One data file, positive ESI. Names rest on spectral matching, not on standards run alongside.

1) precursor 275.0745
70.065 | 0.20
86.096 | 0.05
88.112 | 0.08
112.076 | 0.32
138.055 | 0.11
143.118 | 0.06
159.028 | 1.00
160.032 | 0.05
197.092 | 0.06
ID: C10H12N4NaO4+; most likely C10H12N4O4 as [M+Na]+. No structure assigned. (p = 0.92). RT = 29 s.
Possible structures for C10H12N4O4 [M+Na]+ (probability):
  Deoxyinosine, O=c1[nH]cnc2c1ncn2C1CC(O)C(CO)O1, p=28%
  something else, p=72%
Annotated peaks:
  159.028 C5H4N4NaO+
  138.055 C7H8NO2+
  112.076 C6H10NO+
  70.065 C4H8N+

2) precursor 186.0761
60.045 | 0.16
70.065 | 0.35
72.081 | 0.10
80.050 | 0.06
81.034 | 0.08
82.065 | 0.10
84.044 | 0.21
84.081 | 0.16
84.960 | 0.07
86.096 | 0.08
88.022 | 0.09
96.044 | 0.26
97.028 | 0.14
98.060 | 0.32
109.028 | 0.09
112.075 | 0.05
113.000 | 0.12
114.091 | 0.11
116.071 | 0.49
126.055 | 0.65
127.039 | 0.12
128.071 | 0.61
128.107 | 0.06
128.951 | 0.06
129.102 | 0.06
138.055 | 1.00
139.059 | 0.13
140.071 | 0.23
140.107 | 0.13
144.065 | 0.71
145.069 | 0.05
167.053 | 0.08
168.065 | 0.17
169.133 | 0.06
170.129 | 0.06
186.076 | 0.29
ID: Composition C8H12NO4+; not identified further. May be an in-source fragment. (p = 1.00). RT = 23 s.
Annotated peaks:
  186.076 C8H12NO4+ precursor
  168.065 C8H10NO3+ (H2O lost)
  144.065 C6H10NO3+ (C2H2O lost)
  140.071 C7H10NO2+ (CH2O2 lost)
  138.055 C7H8NO2+ (CH4O2 lost)
  128.071 C6H10NO2+ (C2H2O2 lost)
  127.039 C6H7O3+ (C2H5NO lost)
  126.055 C6H8NO2+ (C2H4O2 lost)
  116.071 C5H10NO2+ (C3H2O2 lost)
  114.091 C6H12NO+ (C2O3 lost)
  112.075 C6H10NO+ (C2H2O3 lost)
  109.028 C6H5O2+ (C2H7NO2 lost)
  98.060 C5H8NO+ (C3H4O3 lost)
  97.028 C5H5O2+ (C3H7NO2 lost)
  96.044 C5H6NO+ (C3H6O3 lost)
  86.096 C5H12N+ (C3O4 lost)
  84.081 C5H10N+
  84.044 C4H6NO+
  82.065 C5H8N+
  81.034 C5H5O+
  80.050 C5H6N+
  72.081 C4H10N+
  70.065 C4H8N+
  60.045 C2H6NO+

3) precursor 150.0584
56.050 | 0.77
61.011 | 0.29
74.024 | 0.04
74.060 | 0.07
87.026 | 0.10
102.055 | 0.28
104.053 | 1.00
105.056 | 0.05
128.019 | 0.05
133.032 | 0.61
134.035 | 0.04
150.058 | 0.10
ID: Composition C5H12NO2S+; not identified further. Likely class: Carboxylic acids and derivatives. (p = 0.92). RT = 20 s.
Annotated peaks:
  150.058 C5H12NO2S+ precursor
  133.032 C5H9O2S+ (NH3 lost)
  104.053 C4H10NS+ (CH2O2 lost)
  102.055 C4H8NO2+ (CH4S lost)
  87.026 C4H7S+ (CH5NO2 lost)
  74.060 C3H8NO+ (C2H4OS lost)
  74.024 C2H4NO2+ (C3H8S lost)
  61.011 C2H5S+ (C3H7NO2 lost)
  56.050 C3H6N+ (C2H6O2S lost)

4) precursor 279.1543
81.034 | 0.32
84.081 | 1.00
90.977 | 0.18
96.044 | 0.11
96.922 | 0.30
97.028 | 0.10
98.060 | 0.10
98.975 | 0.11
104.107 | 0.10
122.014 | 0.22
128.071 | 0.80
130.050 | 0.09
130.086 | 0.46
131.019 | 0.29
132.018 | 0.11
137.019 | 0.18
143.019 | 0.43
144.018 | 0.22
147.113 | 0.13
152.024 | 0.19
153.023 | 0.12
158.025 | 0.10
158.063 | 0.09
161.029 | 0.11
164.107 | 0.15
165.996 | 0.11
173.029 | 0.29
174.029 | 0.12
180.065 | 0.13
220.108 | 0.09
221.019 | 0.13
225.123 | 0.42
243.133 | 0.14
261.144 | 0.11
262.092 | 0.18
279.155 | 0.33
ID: C11H23N2O6+; most likely C11H22N2O6 as [M+H]+. No structure assigned. Likely class: Carboxylic acids and derivatives. (p = 0.97). RT = 15 s.
Possible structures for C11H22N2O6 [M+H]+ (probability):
  NC(CCCCNCC(=O)C(O)C(O)CO)C(=O)O, p=44%
  NC(CCCCNCC1(O)OCC(O)C1O)C(=O)O, p=8%
  something else, p=48%
Annotated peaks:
  279.155 C11H23N2O6+ precursor
  261.144 C11H21N2O5+ (H2O lost)
  243.133 C11H19N2O4+ (2 H2O lost)
  225.123 C11H17N2O3+ (3 H2O lost)
  180.065 C9H10NO3+ (C2H13NO3 lost)
  164.107 C10H14NO+
  147.113 C6H15N2O2+
  137.019 C2H5N2O5+
  130.086 C6H12NO2+
  130.050 C5H8NO3+
  128.071 C6H10NO2+
  104.107 C5H14NO+
  98.060 C5H8NO+
  97.028 C5H5O2+
  96.044 C5H6NO+
  84.081 C5H10N+
  81.034 C5H5O+

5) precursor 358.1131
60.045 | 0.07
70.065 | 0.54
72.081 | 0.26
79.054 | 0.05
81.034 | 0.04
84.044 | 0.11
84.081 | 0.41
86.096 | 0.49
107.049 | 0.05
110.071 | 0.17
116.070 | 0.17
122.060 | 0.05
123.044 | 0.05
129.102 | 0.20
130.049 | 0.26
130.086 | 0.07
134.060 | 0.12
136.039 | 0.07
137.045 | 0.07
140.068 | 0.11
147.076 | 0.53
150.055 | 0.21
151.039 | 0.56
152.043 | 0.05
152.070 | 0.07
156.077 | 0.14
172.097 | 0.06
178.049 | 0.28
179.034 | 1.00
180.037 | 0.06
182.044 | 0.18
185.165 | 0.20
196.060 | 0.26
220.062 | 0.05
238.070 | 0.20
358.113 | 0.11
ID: Composition C15H20NO9+; not identified further. (p = 1.00). RT = 27 s.
Annotated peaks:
  358.113 C15H20NO9+ precursor
  238.070 C11H12NO5+
  220.062 C11H10NO4+
  196.060 C9H10NO4+
  182.044 C8H8NO4+
  179.034 C9H7O4+
  178.049 C9H8NO3+
  172.097 C8H14NO3+
  152.070 C8H10NO2+
  151.039 C8H7O3+
  150.055 C8H8NO2+
  137.045 C4H9O5+
  136.039 C7H6NO2+
  134.060 C8H8NO+
  130.086 C6H12NO2+
  130.049 C5H8NO3+
  123.044 C7H7O2+
  122.060 C7H8NO+
  116.070 C5H10NO2+
  107.049 C7H7O+
  86.096 C5H12N+
  84.081 C5H10N+
  84.044 C4H6NO+
  81.034 C5H5O+
  79.054 C6H7+
  72.081 C4H10N+
  70.065 C4H8N+
  60.045 C2H6NO+

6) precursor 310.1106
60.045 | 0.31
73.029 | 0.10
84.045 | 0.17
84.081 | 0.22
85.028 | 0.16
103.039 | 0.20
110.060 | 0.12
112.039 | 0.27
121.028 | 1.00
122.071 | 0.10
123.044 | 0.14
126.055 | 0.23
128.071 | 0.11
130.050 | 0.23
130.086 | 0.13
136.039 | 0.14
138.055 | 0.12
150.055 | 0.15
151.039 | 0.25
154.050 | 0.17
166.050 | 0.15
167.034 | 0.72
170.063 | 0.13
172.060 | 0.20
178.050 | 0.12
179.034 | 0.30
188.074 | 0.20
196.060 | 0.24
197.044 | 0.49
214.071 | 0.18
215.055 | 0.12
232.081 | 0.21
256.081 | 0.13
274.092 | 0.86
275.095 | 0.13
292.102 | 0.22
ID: Neutral formula C11H19NO9 ([M+H]+); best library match N-acetylneuraminate, SMILES CC(=O)NC1C(O)CC(O)(C(=O)O)OC1C(O)C(O)CO. Alternative with the same formula: Aceneuramic acid (CC(=O)NC(C(O)CC(=O)C(=O)O)C(O)C(O)C(O)CO). RT = 18 s.
Annotated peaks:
  292.102 C11H18NO8+ (H2O lost)
  274.092 C11H16NO7+ (2 H2O lost)
  256.081 C11H14NO6+ (3 H2O lost)
  232.081 C9H14NO6+ (C2H6O3 lost)
  215.055 C9H11O6+ (C2H9NO3 lost)
  214.071 C9H12NO5+ (C2H8O4 lost)
  197.044 C9H9O5+
  196.060 C9H10NO4+
  179.034 C9H7O4+
  178.050 C9H8NO3+
  172.060 C7H10NO4+
  167.034 C8H7O4+
  166.050 C8H8NO3+
  154.050 C7H8NO3+
  151.039 C8H7O3+
  150.055 C8H8NO2+
  138.055 C7H8NO2+
  136.039 C7H6NO2+
  130.050 C5H8NO3+
  126.055 C6H8NO2+
  123.044 C7H7O2+
  121.028 C7H5O2+
  112.039 C5H6NO2+
  110.060 C6H8NO+
  103.039 C4H7O3+
  85.028 C4H5O2+
  84.045 C4H6NO+
  60.045 C2H6NO+

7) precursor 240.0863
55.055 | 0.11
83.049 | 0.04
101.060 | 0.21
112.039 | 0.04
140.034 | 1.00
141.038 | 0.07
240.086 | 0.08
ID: C11H14NO5+; most likely C11H13NO5 as [M+H]+. No structure assigned. (p = 0.95). RT = 24 s.
Annotated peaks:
  240.086 C11H14NO5+ precursor
  140.034 C6H6NO3+
  112.039 C5H6NO2+
  101.060 C5H9O2+
  83.049 C5H7O+
  55.055 C4H7+

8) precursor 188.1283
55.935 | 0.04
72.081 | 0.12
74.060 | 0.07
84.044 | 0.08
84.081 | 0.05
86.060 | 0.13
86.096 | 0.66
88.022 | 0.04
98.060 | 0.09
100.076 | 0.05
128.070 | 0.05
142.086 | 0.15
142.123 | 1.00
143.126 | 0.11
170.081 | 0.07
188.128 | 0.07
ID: C9H18NO3+; most likely C9H17NO3 as [M+H]+. No structure assigned. Likely class: Carboxylic acids and derivatives. (p = 0.95). RT = 29 s.
Possible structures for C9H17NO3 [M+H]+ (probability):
  4-methyl-2-(propanoylamino)pentanoic acid, CCC(=O)NC(CC(C)C)C(=O)O, p=5%
  4-methyl-2-(2-oxopropylamino)pentanoic acid, CC(=O)CNC(CC(C)C)C(=O)O, p=5%
  3-methyl-2-(propanoylamino)pentanoic acid, CCC(=O)NC(C(=O)O)C(C)CC (in silico), p=4%
  something else, p=86%
Annotated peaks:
  188.128 C9H18NO3+ precursor
  142.123 C8H16NO+ (CH2O2 lost)
  142.086 C7H12NO2+ (C2H6O lost)
  128.070 C6H10NO2+ (C3H8O lost)
  100.076 C5H10NO+ (C4H8O2 lost)
  98.060 C5H8NO+ (C4H10O2 lost)
  86.096 C5H12N+
  86.060 C4H8NO+
  84.081 C5H10N+
  84.044 C4H6NO+
  74.060 C3H8NO+
  72.081 C4H10N+

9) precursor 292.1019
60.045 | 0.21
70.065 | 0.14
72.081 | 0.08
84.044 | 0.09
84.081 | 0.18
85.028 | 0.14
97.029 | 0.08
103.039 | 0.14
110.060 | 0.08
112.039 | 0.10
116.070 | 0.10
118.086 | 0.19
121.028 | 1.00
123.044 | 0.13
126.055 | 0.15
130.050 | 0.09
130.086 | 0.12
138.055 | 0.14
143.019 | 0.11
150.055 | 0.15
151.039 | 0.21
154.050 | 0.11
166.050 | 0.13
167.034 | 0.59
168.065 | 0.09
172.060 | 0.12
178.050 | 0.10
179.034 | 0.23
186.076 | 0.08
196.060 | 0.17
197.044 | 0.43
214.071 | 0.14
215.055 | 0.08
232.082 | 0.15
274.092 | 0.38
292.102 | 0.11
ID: Composition C11H18NO8+; not identified further. Likely class: Organooxygen compounds. (p = 1.00). RT = 20 s.
Annotated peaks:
  292.102 C11H18NO8+ precursor
  274.092 C11H16NO7+ (H2O lost)
  232.082 C9H14NO6+ (C2H4O2 lost)
  215.055 C9H11O6+ (C2H7NO2 lost)
  214.071 C9H12NO5+ (C2H6O3 lost)
  197.044 C9H9O5+ (C2H9NO3 lost)
  196.060 C9H10NO4+ (C2H8O4 lost)
  186.076 C8H12NO4+
  179.034 C9H7O4+
  178.050 C9H8NO3+
  172.060 C7H10NO4+
  168.065 C8H10NO3+
  167.034 C8H7O4+
  166.050 C8H8NO3+
  154.050 C7H8NO3+
  151.039 C8H7O3+
  150.055 C8H8NO2+
  143.019 C2H7O7+
  138.055 C7H8NO2+
  130.086 C6H12NO2+
  130.050 C5H8NO3+
  126.055 C6H8NO2+
  123.044 C7H7O2+
  121.028 C7H5O2+
  118.086 C5H12NO2+
  116.070 C5H10NO2+
  112.039 C5H6NO2+
  110.060 C6H8NO+
  103.039 C4H7O3+
  97.029 C5H5O2+
  85.028 C4H5O2+
  84.081 C5H10N+
  84.044 C4H6NO+
  72.081 C4H10N+
  70.065 C4H8N+
  60.045 C2H6NO+

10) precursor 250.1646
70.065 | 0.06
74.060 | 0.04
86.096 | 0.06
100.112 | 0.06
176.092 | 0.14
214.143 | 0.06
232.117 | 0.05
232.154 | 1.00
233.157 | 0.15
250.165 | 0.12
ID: C11H24NO5+; most likely C11H23NO5 as [M+H]+. No structure assigned. Likely class: Organooxygen compounds. (p = 0.98). RT = 28 s.
Possible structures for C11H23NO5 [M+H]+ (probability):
  3-[butyl(methyl)amino]-6-(hydroxymethyl)oxane-2,4,5-triol, CCCCN(C)C1C(O)OC(CO)C(O)C1O, p=24%
  3,4,5,6-tetrahydroxy-2-(pentylamino)hexanal, CCCCCNC(C=O)C(O)C(O)C(O)CO, p=11%
  CCC(C)N(C)C1C(O)OC(CO)C(O)C1O, p=4%
  something else, p=61%
Annotated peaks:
  250.165 C11H24NO5+ precursor
  232.154 C11H22NO4+ (H2O lost)
  214.143 C11H20NO3+ (2 H2O lost)
  176.092 C7H14NO4+ (C4H10O lost)
  100.112 C6H14N+
  86.096 C5H12N+
  74.060 C3H8NO+
  70.065 C4H8N+

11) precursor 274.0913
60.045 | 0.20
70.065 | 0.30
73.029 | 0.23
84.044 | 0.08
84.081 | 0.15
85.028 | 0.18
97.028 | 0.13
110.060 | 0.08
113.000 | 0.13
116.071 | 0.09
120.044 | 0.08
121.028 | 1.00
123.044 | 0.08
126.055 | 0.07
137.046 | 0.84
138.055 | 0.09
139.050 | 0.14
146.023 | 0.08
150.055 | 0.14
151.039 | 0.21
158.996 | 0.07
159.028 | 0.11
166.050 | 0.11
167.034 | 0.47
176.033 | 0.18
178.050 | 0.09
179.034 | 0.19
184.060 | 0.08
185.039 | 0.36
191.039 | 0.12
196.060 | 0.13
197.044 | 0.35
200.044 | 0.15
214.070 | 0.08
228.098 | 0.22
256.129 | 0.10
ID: Composition C11H16NO7+; not identified further. (p = 0.98). RT = 20 s.
Possible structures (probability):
  N-acetylneuraminate, CC(=O)NC1C(O)CC(O)(C(=O)O)OC1C(O)C(O)CO as [M+H-2H2O]+, p=30%
  5-N-Acetyl-2-deoxy-2,3-didehydro-neuraminic acid, CC(=O)NC1C(O)C=C(C(=O)O)OC1C(O)C(O)CO as [M+H-H2O]+, p=24%
  CC(=O)NC1C2CC(O)(OC1C(O)C(O)CO)C(=O)O2 as [M+H-H2O]+, p=5%
  CC1=NC2C(C=C(C(=O)O)OC2C(O)C(O)CO)O1 as [M+H]+, p=4%
  something else, p=37%
Annotated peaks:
  214.070 C9H12NO5+ (C2H4O2 lost)
  197.044 C9H9O5+ (C2H7NO2 lost)
  196.060 C9H10NO4+ (C2H6O3 lost)
  184.060 C8H10NO4+ (C3H6O3 lost)
  179.034 C9H7O4+ (C2H9NO3 lost)
  178.050 C9H8NO3+ (C2H8O4 lost)
  176.033 C9H6NO3+ (C2H10O4 lost)
  167.034 C8H7O4+
  166.050 C8H8NO3+
  159.028 C6H7O5+
  151.039 C8H7O3+
  150.055 C8H8NO2+
  138.055 C7H8NO2+
  137.046 C4H9O5+
  126.055 C6H8NO2+
  123.044 C7H7O2+
  121.028 C7H5O2+
  120.044 C7H6NO+
  116.071 C5H10NO2+
  110.060 C6H8NO+
  97.028 C5H5O2+
  85.028 C4H5O2+
  84.081 C5H10N+
  84.044 C4H6NO+
  73.029 C3H5O2+
  70.065 C4H8N+
  60.045 C2H6NO+

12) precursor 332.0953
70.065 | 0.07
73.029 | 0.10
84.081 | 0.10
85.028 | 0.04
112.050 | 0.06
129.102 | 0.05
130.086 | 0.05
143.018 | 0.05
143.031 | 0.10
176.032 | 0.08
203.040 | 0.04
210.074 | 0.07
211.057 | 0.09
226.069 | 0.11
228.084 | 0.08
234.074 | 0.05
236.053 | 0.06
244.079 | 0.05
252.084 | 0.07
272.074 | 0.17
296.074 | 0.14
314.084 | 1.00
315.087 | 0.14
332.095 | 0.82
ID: Formula C11H19NO9, ion [M+Na]+. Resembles N-acetylneuraminate (CC(=O)NC1C(O)CC(O)(C(=O)O)OC1C(O)C(O)CO) but not peak for peak; possibly an isomer. RT = 19 s.
Annotated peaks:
  332.095 C11H19NNaO9+ precursor
  314.084 C11H17NNaO8+ (H2O lost)
  272.074 C9H15NNaO7+ (C2H4O2 lost)
  252.084 C10H15NNaO5+ (CH4O4 lost)
  211.057 C8H12NaO5+
  210.074 C8H13NNaO4+
  143.031 C4H8NaO4+

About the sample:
Sample origin: Mus musculus
Acquired on: Q Exactive
Study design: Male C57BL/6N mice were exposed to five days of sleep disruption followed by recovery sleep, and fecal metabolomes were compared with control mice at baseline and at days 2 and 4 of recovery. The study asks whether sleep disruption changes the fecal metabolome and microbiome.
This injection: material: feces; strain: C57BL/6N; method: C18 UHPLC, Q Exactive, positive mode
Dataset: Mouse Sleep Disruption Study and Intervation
Keywords: Sleep Disruption
